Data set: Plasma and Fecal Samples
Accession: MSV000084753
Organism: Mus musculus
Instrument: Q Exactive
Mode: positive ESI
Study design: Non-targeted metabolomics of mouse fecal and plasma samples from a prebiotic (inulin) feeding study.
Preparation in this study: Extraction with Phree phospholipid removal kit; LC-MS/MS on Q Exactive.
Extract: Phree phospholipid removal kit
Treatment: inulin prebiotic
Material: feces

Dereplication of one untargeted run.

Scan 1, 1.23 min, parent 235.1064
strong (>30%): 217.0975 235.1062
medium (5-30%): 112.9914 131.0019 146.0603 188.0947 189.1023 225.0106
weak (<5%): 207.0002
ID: Unknown.

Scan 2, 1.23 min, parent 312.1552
strong (>30%): 213.1237 [C10H17N2O3+ loss of C4H5NO2] 266.1503 [C13H20N3O3+ loss of CH2O2] 312.1559 [C14H22N3O5+ precursor]
medium (5-30%): 84.0815 [C5H10N+] 110.0717 [C5H8N3+] 116.0710 [C5H10NO2+ loss of C9H12N2O3] 199.0692 215.1392 [C10H19N2O3+ loss of C4H3NO2] 248.1396 [C13H18N3O2+ loss of CH2O2 + H2O] 251.1390 [C13H19N2O3+ loss of CH3NO2] 294.1398 295.1666
weak (<5%): 95.0614 100.0766 120.0812 166.0590 166.0874 169.0978 197.1298 239.1401 276.1220
ID: Level 4: C14H21N3O5 | [M+H]+.

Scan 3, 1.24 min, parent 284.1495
strong (>30%): 121.0652 [C8H9O+ loss of C6H13NO4] 266.1390 [C14H20NO4+ loss of H2O]
medium (5-30%): 146.0814 [C6H12NO3+ loss of C8H10O2] 284.1522 [C14H22NO5+ precursor]
weak (<5%): 150.0915 [C9H12NO+ loss of C5H10O4]
ID: Ion C14H22NO5+, likely [M+H]+ of C14H21NO5; structure open.

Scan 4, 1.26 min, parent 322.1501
strong (>30%): 258.1339 [C12H20NO5+ loss of CH2O2 + H2O] 276.1445 [C12H22NO6+ loss of CH2O2] 286.1288 [C13H20NO6+ loss of 2 H2O] 304.1394 [C13H22NO7+ loss of H2O]
medium (5-30%): 81.0342 86.0971 [C5H12N+] 111.0446 128.1074 [C7H14NO+ loss of C6H10O7] 164.1072 [C10H14NO+ loss of C3H10O7] 210.1129 [C11H16NO3+ loss of C2H8O5] 240.1233 [C12H18NO4+ loss of CH6O4] 322.1474 [C13H24NO8+ precursor]
weak (<5%): 98.0970 [C6H12N+] 126.0554 172.0604
ID: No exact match. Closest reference: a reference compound, CC(C)(C)C(N)C(=O)OCC(=O)C(O)C(O)C(O)CO ([M+H]+ 294.1547), shifted by +27.9949 (+CO). Formula C13H23NO8, [M+H]+. The scaffold is a hypothesis.

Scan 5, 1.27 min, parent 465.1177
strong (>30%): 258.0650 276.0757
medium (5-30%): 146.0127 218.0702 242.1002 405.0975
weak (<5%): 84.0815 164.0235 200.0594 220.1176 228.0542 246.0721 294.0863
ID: Unassigned.

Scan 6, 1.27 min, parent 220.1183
strong (>30%): 90.0555 [C3H8NO2+ loss of C6H10O3] 184.0970 [C9H14NO3+ loss of 2 H2O] 202.1075 [C9H16NO4+ loss of H2O] 220.1181 [C9H18NO5+ precursor]
medium (5-30%): 85.0654 [C5H9O+ loss of C4H9NO4] 98.0242 [C4H4NO2+ loss of C5H14O3] 103.0758 [C5H11O2+ (piece *C(O)C(C)(C)CO)] 116.0346 [C4H6NO3+ (piece *C(=O)NCCC(=O)O)] 124.0760 [C7H10NO+ loss of C2H8O4] 142.0864 [C7H12NO2+ loss of C2H6O3]
weak (<5%): 95.0497 [C6H7O+ loss of C3H11NO4] 166.0864 [C9H12NO2+ loss of 3 H2O] 174.1126 [C8H16NO3+ loss of CH2O2]
ID: Putatively pantothenic acid (C9H17NO5, [M+H]+): CC(C)(CO)C(O)C(=O)NCCC(=O)O. Compound class: Organic oxygen compounds / Organooxygen compounds.

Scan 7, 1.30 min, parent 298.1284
strong (>30%): 120.0811 [C8H10N+ loss of C6H10O6] 234.1126 [C13H16NO3+ loss of CH2O2 + H2O] 262.1076 [C14H16NO4+ loss of 2 H2O] 280.1181 [C14H18NO5+ loss of H2O]
medium (5-30%): 87.0321 91.0548 [C7H7+] 130.0654 [C9H8N+ loss of C5H12O6] 131.0580 132.0810 [C9H10N+ loss of C5H10O6] 144.0810 [C10H10N+ loss of C4H10O6] 156.0810 [C11H10N+ loss of C3H10O6] 166.0864 [C9H12NO2+ loss of C5H8O4] 178.0864 [C10H12NO2+ loss of C4H8O4] 198.0915 [C13H12NO+ loss of CH8O5] 216.1020 [C13H14NO2+ loss of CH6O4] 252.1230 [C13H18NO4+ loss of CH2O2]
weak (<5%): 162.0913 [C10H12NO+ loss of C4H8O5] 244.0969 [C14H14NO3+ loss of 3 H2O]
ID: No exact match. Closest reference: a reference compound, O=CC(NC(Cc1ccccc1)C(=O)O)C(O)C(O)C(O)CO ([M+H]+ 328.1391), shifted by -30.0106 (-CH2O). Ion C14H20NO6+, neutral C14H19NO6. The scaffold is a hypothesis.

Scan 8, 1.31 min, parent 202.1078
strong (>30%): 116.0711 [C5H10NO2+ loss of C4H6O2] 184.0972 [C9H14NO3+ loss of H2O] 202.1078 [C9H16NO4+ precursor]
medium (5-30%): 84.0815 [C5H10N+ loss of C4H6O4] 85.0655 [C5H9O+ loss of C4H7NO3] 86.0970 [C5H12N+ loss of C4H4O4] 87.0447 [C4H7O2+ loss of C5H9NO2] 95.0497 [C6H7O+ loss of C3H9NO3] 98.0243 [C4H4NO2+ loss of C5H12O2] 100.0399 [C4H6NO2+ loss of C5H10O2] 112.0761 [C6H10NO+ loss of C3H6O3] 114.0554 [C5H8NO2+ loss of C4H8O2] 116.0347 [C4H6NO3+ loss of C5H10O] 124.0760 [C7H10NO+ loss of C2H6O3] 130.0866 [C6H12NO2+ loss of C3H4O2] 138.0916 [C8H12NO+ loss of CH2O2 + H2O] 142.0866 [C7H12NO2+ loss of C2H4O2] 156.1022 [C8H14NO2+ loss of CH2O2] 156.1386 160.0972 [C7H14NO3+ loss of C2H2O] 166.0864 [C9H12NO2+ loss of 2 H2O] 184.1329
weak (<5%): 84.0451 [C4H6NO+ loss of C5H10O3] 90.0561 [C3H8NO2+ loss of C6H8O2] 100.0763 [C5H10NO+ loss of C4H6O3] 113.0602 [C6H9O2+ loss of C3H7NO2] 128.0711 [C6H10NO2+ loss of C3H6O2] 174.1133 [C8H16NO3+ loss of CO]
ID: Ion C9H16NO4+, likely [M+H]+ of C9H15NO4; structure open. Class: Carboxylic acids and derivatives.

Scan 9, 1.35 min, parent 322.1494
strong (>30%): 258.1339 [C12H20NO5+ loss of CH2O2 + H2O] 276.1444 [C12H22NO6+ loss of CH2O2] 286.1287 [C13H20NO6+ loss of 2 H2O] 304.1394 [C13H22NO7+ loss of H2O]
medium (5-30%): 81.0342 86.0971 [C5H12N+] 111.0446 128.1074 [C7H14NO+ loss of C6H10O7] 164.1073 [C10H14NO+ loss of C3H10O7] 210.1129 [C11H16NO3+ loss of C2H8O5] 240.1234 [C12H18NO4+ loss of CH6O4] 322.1461
weak (<5%): 84.0815 [C5H10N+] 88.0401 98.0971 [C6H12N+] 113.0602 126.0553 162.0556 248.0766
ID: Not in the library, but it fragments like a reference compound (CC(C)(C)C(N)C(=O)OCC(=O)C(O)C(O)C(O)CO) offset by +27.9949 = +CO. Ion C13H24NO8+, neutral C13H23NO8. Treat the relationship as a lead only.

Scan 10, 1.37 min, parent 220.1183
strong (>30%): 90.0556 [C3H8NO2+ loss of C6H10O3] 184.0971 [C9H14NO3+ loss of 2 H2O] 202.1078 [C9H16NO4+ loss of H2O] 220.1178 [C9H18NO5+ precursor]
medium (5-30%): 85.0655 [C5H9O+ loss of C4H9NO4] 98.0242 [C4H4NO2+ loss of C5H14O3] 103.0759 [C5H11O2+ (piece *C(O)C(C)(C)CO)] 116.0346 [C4H6NO3+ (piece *C(=O)NCCC(=O)O)] 124.0760 [C7H10NO+ loss of C2H8O4] 142.0865 [C7H12NO2+ loss of C2H6O3] 142.1229 160.1334 202.1436
weak (<5%): 84.0815 95.0497 [C6H7O+ loss of C3H11NO4] 166.0866 [C9H12NO2+ loss of 3 H2O] 174.1127 [C8H16NO3+ loss of CH2O2] 185.0809
ID: Neutral formula C9H17NO5 ([M+H]+); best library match pantothenic acid, SMILES N(CCC(=O)O)C(=O)C(O)C(C)(C)CO.

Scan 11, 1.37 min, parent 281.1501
strong (>30%): 120.0812 [C8H10N+ loss of C6H11NO4] 136.0760 [C8H10NO+ loss of C6H11NO3] 182.0815 [C9H12NO3+ loss of C5H9NO] 253.1550 [C13H21N2O3+ loss of CO] 281.1501 [C14H21N2O4+ precursor]
medium (5-30%): 84.0450 [C4H6NO+ loss of C10H15NO3] 84.0815 [C5H10N+ loss of C9H11NO4] 106.0657 [C7H8N+ loss of C7H13NO4] 122.0717 123.0794 135.0444 [C8H7O2+ loss of C6H14N2O2] 152.0708 [C8H10NO2+ loss of C6H11NO2] 152.1071 [C9H14NO+ loss of C5H7NO3] 165.0550 [C9H9O3+ loss of C5H12N2O] 184.0584 218.1178 [C13H16NO2+ loss of CH5NO2] 235.1146 235.1444 [C13H19N2O2+ loss of CH2O2] 263.1053 263.1406 [C14H19N2O3+ loss of H2O] 264.1234 [C14H18NO4+ loss of NH3]
weak (<5%): 86.0971 [C5H12N+ loss of C9H9NO4] 91.0549 [C7H7+ loss of C7H14N2O4] 119.0492 [C8H7O+ loss of C6H14N2O3] 121.0649 [C8H9O+ loss of C6H12N2O3] 130.0504 [C5H8NO3+ loss of C9H13NO] 137.0461 165.0760
ID: Ion C14H21N2O4+, likely [M+H]+ of C14H20N2O4; structure open. Class: Carboxylic acids and derivatives.

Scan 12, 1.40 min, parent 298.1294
strong (>30%): 120.0811 [C8H10N+ loss of C6H10O6] 234.1127 [C13H16NO3+ loss of CH2O2 + H2O] 262.1077 [C14H16NO4+ loss of 2 H2O] 280.1182 [C14H18NO5+ loss of H2O]
medium (5-30%): 87.0322 91.0548 [C7H7+] 130.0655 [C9H8N+ loss of C5H12O6] 131.0580 132.0810 [C9H10N+ loss of C5H10O6] 144.0810 [C10H10N+ loss of C4H10O6] 156.0810 [C11H10N+ loss of C3H10O6] 166.0864 [C9H12NO2+ loss of C5H8O4] 198.0914 [C13H12NO+ loss of CH8O5] 216.1022 [C13H14NO2+ loss of CH6O4] 252.1230 [C13H18NO4+ loss of CH2O2] 298.1337
weak (<5%): 85.0291 [C4H5O2+] 162.0914 [C10H12NO+ loss of C4H8O5] 178.0865 [C10H12NO2+ loss of C4H8O4] 244.0968 [C14H14NO3+ loss of 3 H2O]
ID: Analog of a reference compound (O=CC(NC(Cc1ccccc1)C(=O)O)C(O)C(O)C(O)CO); mass difference -30.0106, -CH2O. That gives C14H19NO6 ([M+H]+). The formula is firmer than the structure.

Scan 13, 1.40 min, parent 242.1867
strong (>30%): 225.1599 [C12H21N2O2+ loss of NH3] 242.1865 [C12H24N3O2+ precursor]
medium (5-30%): 84.0814 [C5H10N+ loss of C7H14N2O2] 86.0971 [C5H12N+ loss of C7H12N2O2] 113.1077 [C6H13N2+ loss of C6H11NO2] 141.1024 [C7H13N2O+ loss of C5H11NO] 169.0973 [C8H13N2O2+ loss of C4H11N] 197.1651 [C11H21N2O+ loss of CH3NO] 224.0909
weak (<5%): 85.0403 [C3H5N2O+ loss of C9H19NO] 111.0445 112.0761 [C6H10NO+ loss of C6H14N2O] 113.0349 129.1024 [C6H13N2O+ loss of C6H11NO] 152.1435
ID: Ion C12H24N3O2+, likely [M+H]+ of C12H23N3O2; structure open.
Ranked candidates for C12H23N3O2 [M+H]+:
- 3-(4-aminobutyl)-6-(2-methylpropyl)piperazine-2,5-dione, CC(C)CC1NC(=O)C(CCCCN)NC1=O (40%)
- 3-(4-aminobutyl)-6-[(2S)-butan-2-yl]piperazine-2,5-dione, CCC(C)C1NC(=O)C(CCCCN)NC1=O (in silico) (10%)
- not listed (50%)

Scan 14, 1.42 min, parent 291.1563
strong (>30%): 86.0607 [C4H8NO+] 132.0659 [C5H10NO3+ loss of C7H13NO3]
medium (5-30%): 84.0815 [C5H10N+] 86.0971 [C5H12N+] 102.0556 [C4H8NO2+ loss of C8H15NO4] 114.0555 [C5H8NO2+ loss of C7H15NO4] 116.0711 [C5H10NO2+ loss of C7H13NO4] 132.1021 [C6H14NO2+ loss of C6H9NO4] 227.1393 [C11H19N2O3+ loss of CH2O2 + H2O] 245.1498 [C11H21N2O4+ loss of CH2O2] 273.1481 291.1559 [C12H23N2O6+ precursor]
weak (<5%): 142.0502 [C6H8NO3+ loss of C6H15NO3] 144.1021 199.1443 [C10H19N2O2+ loss of C2H4O4] 273.1225
ID: Ion C12H23N2O6+, likely [M+H]+ of C12H22N2O6; structure open. Class: Carboxylic acids and derivatives.
Ranked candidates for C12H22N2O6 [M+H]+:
- CCC(C)C(NC(=O)CNC(C(=O)O)C(C)O)C(=O)O (in silico) (7%)
- CC(C)CC(NC(=O)CNC(C(=O)O)C(C)O)C(=O)O (in silico) (6%)
- not listed (87%)

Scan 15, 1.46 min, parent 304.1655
strong (>30%): 84.0815 [C5H10N+] 130.0865 [C6H12NO2+ loss of C10H10N2O] 142.0865 [C7H12NO2+ loss of C9H10N2O] 241.1340 [C15H17N2O+ loss of CH5NO2] 286.1547 [C16H20N3O2+ loss of H2O] 304.1652 [C16H22N3O3+ precursor]
medium (5-30%): 82.0658 [C5H8N+] 86.0971 [C5H12N+] 98.0971 [C6H12N+] 100.0763 [C5H10NO+] 116.0711 [C5H10NO2+ loss of C11H12N2O] 118.0657 [C8H8N+ loss of C8H14N2O3] 128.0710 [C6H10NO2+ loss of C10H12N2O] 130.0661 [C9H8N+ loss of C7H14N2O3] 132.1023 [C6H14NO2+ loss of C10H8N2O] 141.1027 [C7H13N2O+ loss of C9H9NO2] 145.0974 [C6H13N2O2+ loss of C10H9NO] 157.0769 [C10H9N2+ loss of C6H13NO3] 159.0921 [C10H11N2+ loss of C6H11NO3] 159.1129 [C7H15N2O2+ loss of C9H7NO] 169.0977 [C8H13N2O2+ loss of C8H9NO] 175.0868 [C10H11N2O+ loss of C6H11NO2] 187.1444 191.1027 215.1396 [C10H19N2O3+ loss of C6H3N] 220.9722 258.1340 259.1658
ID: Ion C16H22N3O3+, likely [M+H]+ of C16H21N3O3; structure open. Class: Carboxylic acids and derivatives.
Ranked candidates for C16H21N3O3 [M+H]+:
- NC(CCCCNCC(=O)c1c[nH]c2ccccc12)C(=O)O (in silico) (16%)
- not listed (84%)

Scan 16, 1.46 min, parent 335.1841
strong (>30%): 100.0762 [C5H10NO+] 130.0865 [C6H12NO2+] 158.0814 [C7H12NO3+ loss of C7H15NO4] 176.0919 [C7H14NO4+ loss of C7H13NO3] 259.1655 [C12H23N2O4+ loss of C2H4O3] 271.1659 [C13H23N2O4+ loss of CH2O2 + H2O] 335.1816 [C14H27N2O7+ precursor]
medium (5-30%): 82.0658 [C5H8N+] 84.0813 [C5H10N+] 86.0971 [C5H12N+] 112.0761 [C6H10NO+] 116.0709 [C5H10NO2+] 128.0709 [C6H10NO2+] 130.0505 [C5H8NO3+] 132.1021 [C6H14NO2+] 146.0811 [C6H12NO3+ loss of C8H15NO4] 158.1183 [C8H16NO2+ loss of C6H11NO5] 176.0689 215.1395 [C10H19N2O3+ loss of C4H8O4] 253.1556 [C13H21N2O3+ loss of CH6O4] 271.1087 281.1515 [C14H21N2O4+ loss of 3 H2O] 289.1768 [C13H25N2O5+ loss of CH2O2] 307.0578 317.1729 [C14H25N2O6+ loss of H2O]
weak (<5%): 102.0556 [C4H8NO2+] 178.0094 213.1611 [C11H21N2O2+ loss of C3H6O5]
ID: Ion C14H27N2O7+, likely [M+H]+ of C14H26N2O7; structure open. Class: Carboxylic acids and derivatives.

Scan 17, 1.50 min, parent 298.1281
strong (>30%): 120.0812 [C8H10N+ loss of C6H10O6] 234.1126 [C13H16NO3+ loss of CH2O2 + H2O] 262.1077 [C14H16NO4+ loss of 2 H2O] 280.1182 [C14H18NO5+ loss of H2O]
medium (5-30%): 87.0322 91.0548 [C7H7+] 130.0653 [C9H8N+ loss of C5H12O6] 131.0580 132.0810 [C9H10N+ loss of C5H10O6] 144.0810 [C10H10N+ loss of C4H10O6] 156.0812 [C11H10N+ loss of C3H10O6] 166.0865 [C9H12NO2+ loss of C5H8O4] 178.0862 [C10H12NO2+ loss of C4H8O4] 198.0909 [C13H12NO+ loss of CH8O5] 216.1022 [C13H14NO2+ loss of CH6O4] 252.1230 [C13H18NO4+ loss of CH2O2] 298.1319 [C14H20NO6+ precursor]
weak (<5%): 85.0292 [C4H5O2+] 162.0915 [C10H12NO+ loss of C4H8O5] 244.0972 [C14H14NO3+ loss of 3 H2O]
ID: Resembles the [M+H]+ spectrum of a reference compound (O=CC(NC(Cc1ccccc1)C(=O)O)C(O)C(O)C(O)CO, m/z 328.1391); the precursor differs by -CH2O. So [M+H]+ of C14H19NO6. The scaffold is a hypothesis.

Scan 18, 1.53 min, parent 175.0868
strong (>30%): 118.0655 [C8H8N+ loss of C2H3NO] 130.0654 [C9H8N+ loss of CH3NO] 157.0762 [C10H9N2+ loss of H2O] 158.0602 [C10H8NO+ loss of NH3]
medium (5-30%): 175.0868 [C10H11N2O+ precursor]
ID: Composition C10H11N2O+; not identified further.

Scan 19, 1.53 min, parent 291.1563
strong (>30%): 86.0607 [C4H8NO+] 132.0659 [C5H10NO3+ loss of C7H13NO3]
medium (5-30%): 84.0815 [C5H10N+] 86.0971 [C5H12N+] 102.0555 [C4H8NO2+ loss of C8H15NO4] 114.0554 [C5H8NO2+ loss of C7H15NO4] 116.0710 [C5H10NO2+ loss of C7H13NO4] 132.1021 [C6H14NO2+ loss of C6H9NO4] 142.0501 [C6H8NO3+ loss of C6H15NO3] 227.1391 [C11H19N2O3+ loss of CH2O2 + H2O] 245.1499 [C11H21N2O4+ loss of CH2O2] 273.1459 [C12H21N2O5+ loss of H2O] 291.1563 [C12H23N2O6+ precursor]
weak (<5%): 199.1442 [C10H19N2O2+ loss of C2H4O4]
ID: Ion C12H23N2O6+, likely [M+H]+ of C12H22N2O6; structure open.
Ranked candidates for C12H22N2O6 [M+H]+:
- CCC(C)C(NC(=O)CNC(C(=O)O)C(C)O)C(=O)O (in silico) (7%)
- CC(C)CC(NC(=O)CNC(C(=O)O)C(C)O)C(=O)O (in silico) (6%)
- not listed (87%)

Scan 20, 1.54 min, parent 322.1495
strong (>30%): 258.1339 [C12H20NO5+ loss of CH2O2 + H2O] 276.1442 [C12H22NO6+ loss of CH2O2] 286.1288 [C13H20NO6+ loss of 2 H2O] 304.1395 [C13H22NO7+ loss of H2O]
medium (5-30%): 81.0342 [C5H5O+] 84.0815 [C5H10N+] 86.0971 [C5H12N+] 88.0399 [C3H6NO2+] 98.0970 [C6H12N+] 111.0446 [C6H7O2+] 113.0602 [C6H9O2+] 116.0710 [C5H10NO2+] 128.1071 [C7H14NO+ loss of C6H10O7] 150.0582 162.0553 [C9H8NO2+ loss of C4H16O6] 164.1076 [C10H14NO+ loss of C3H10O7] 210.1127 [C11H16NO3+ loss of C2H8O5] 234.1136 240.1230 [C12H18NO4+ loss of CH6O4] 248.0755 268.1366
weak (<5%): 97.0289 126.0553 [C6H8NO2+ loss of C7H16O6] 171.0528 190.0502 [C10H8NO3+ loss of C3H16O5] 208.0612 [C10H10NO4+ loss of C3H14O4] 208.0968 [C11H14NO3+ loss of C2H10O5] 277.1920
ID: Ion C13H24NO8+, likely [M+H]+ of C13H23NO8; structure open.

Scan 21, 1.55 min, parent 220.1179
strong (>30%): 90.0556 [C3H8NO2+ loss of C6H10O3] 184.0970 [C9H14NO3+ loss of 2 H2O] 202.1083 [C9H16NO4+ loss of H2O] 220.1179 [C9H18NO5+ precursor]
medium (5-30%): 84.0815 [C5H10N+ loss of C4H8O5] 85.0655 [C5H9O+ loss of C4H9NO4] 95.0498 [C6H7O+ loss of C3H11NO4] 98.0243 [C4H4NO2+ loss of C5H14O3] 103.0760 [C5H11O2+ loss of C4H7NO3] 116.0347 [C4H6NO3+ loss of C5H12O2] 121.0653 [C8H9O+ loss of CH9NO4] 124.0760 [C7H10NO+ loss of C2H8O4] 139.0755 [C8H11O2+ loss of CH7NO3] 142.0865 [C7H12NO2+ loss of C2H6O3] 143.0709 [C7H11O3+ loss of C2H7NO2] 149.0598 [C9H9O2+ loss of H9NO3] 167.0705 [C9H11O3+ loss of 2 H2O + NH3] 174.0556 174.1284 185.0813 [C9H13O4+ loss of H2O + NH3] 188.0928 [C8H14NO4+ loss of CH4O] 202.1438
weak (<5%): 86.0971 [C5H12N+ loss of C4H6O5] 107.0497 [C7H7O+ loss of C2H11NO4] 146.0815 156.1026 174.1130 202.0518
ID: Composition C9H18NO5+; not identified further.

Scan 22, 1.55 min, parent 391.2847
strong (>30%): 149.0236 [C8H5O3+]
medium (5-30%): 167.0340 [C8H7O4+] 309.2577 [C23H33+ loss of CH6O4] 355.2632 [C24H35O2+ loss of 2 H2O] 373.2733 [C24H37O3+ loss of H2O]
weak (<5%): 84.0815 86.0970 145.1015 159.1169 [C12H15+] 337.2528 [C24H33O+ loss of 3 H2O] 355.1909
ID: Composition C24H39O4+; not identified further.
